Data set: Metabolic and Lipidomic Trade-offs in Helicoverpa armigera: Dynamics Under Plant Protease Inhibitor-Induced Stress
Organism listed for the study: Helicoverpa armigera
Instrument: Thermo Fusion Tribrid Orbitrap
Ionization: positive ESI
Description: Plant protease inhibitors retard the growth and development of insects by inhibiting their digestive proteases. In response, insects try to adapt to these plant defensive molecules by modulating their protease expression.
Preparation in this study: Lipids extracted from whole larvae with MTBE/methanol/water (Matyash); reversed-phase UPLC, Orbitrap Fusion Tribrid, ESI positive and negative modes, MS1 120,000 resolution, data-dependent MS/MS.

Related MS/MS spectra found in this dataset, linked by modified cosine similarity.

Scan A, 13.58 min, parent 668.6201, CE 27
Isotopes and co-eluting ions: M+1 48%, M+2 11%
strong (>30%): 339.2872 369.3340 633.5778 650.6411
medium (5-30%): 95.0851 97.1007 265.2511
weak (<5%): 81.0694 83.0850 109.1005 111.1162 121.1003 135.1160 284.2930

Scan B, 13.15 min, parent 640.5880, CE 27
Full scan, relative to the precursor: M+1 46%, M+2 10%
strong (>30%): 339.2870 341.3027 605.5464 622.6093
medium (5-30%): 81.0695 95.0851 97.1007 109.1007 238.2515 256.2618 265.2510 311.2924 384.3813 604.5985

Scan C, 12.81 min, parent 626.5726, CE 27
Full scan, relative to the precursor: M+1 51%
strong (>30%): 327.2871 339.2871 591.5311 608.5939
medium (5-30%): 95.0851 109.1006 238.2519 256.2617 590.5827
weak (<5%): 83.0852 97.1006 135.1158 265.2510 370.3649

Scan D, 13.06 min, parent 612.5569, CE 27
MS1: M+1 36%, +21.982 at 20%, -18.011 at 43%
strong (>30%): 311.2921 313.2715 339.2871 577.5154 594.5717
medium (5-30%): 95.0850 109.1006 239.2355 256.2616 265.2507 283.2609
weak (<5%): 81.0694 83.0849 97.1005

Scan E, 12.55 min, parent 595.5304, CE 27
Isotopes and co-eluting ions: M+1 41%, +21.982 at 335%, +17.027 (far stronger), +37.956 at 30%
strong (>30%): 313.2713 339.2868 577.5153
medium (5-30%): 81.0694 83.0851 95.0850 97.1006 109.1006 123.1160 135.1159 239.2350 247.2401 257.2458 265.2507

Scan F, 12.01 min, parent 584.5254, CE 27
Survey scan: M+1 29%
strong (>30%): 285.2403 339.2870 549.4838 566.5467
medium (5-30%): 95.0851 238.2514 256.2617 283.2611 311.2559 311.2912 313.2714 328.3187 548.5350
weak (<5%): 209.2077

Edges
D vs E: delta m/z 17.0265, +H3N
B vs D: delta m/z 28.0311, +C2H4
A vs D: delta m/z 56.0632, +C4H8
C vs D: delta m/z 14.0157, +CH2
D vs F: delta m/z 28.0315, +C2H4

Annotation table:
E: Ion formula probably C37H71O5+.
D: Fragments are those of a diacylglycerol. Mass fits DG 16:0_18:1, C37H70O5, as [M+NH4]+.
B: Peaks explained: 605.5464 C39H73O4+, 341.3027 C21H41O3+, 339.2870 C21H39O3+, 311.2924 C20H39O2+. Lipid: DG 18:0_18:1 (C39H74O5, [M+NH4]+).
A: Head-group and chain ions give diacylglycerol: DG 18:1_20:0, C41H78O5, [M+NH4]+.
C: Fragment formulas: 339.2871 C21H39O3+, 327.2871 C20H39O3+. Lipid: DG 17:0_18:1 (C38H72O5, [M+NH4]+).
F: Assigned ions: 549.4838 C35H65O4+, 339.2870 C21H39O3+, 313.2714 C19H37O3+, 311.2559 C19H35O3+, 285.2403 C17H33O3+, 256.2617 C16H34NO+. Lipid: DG 32:1 (C35H66O5, [M+NH4]+). Only the total of carbons and double bonds is known.
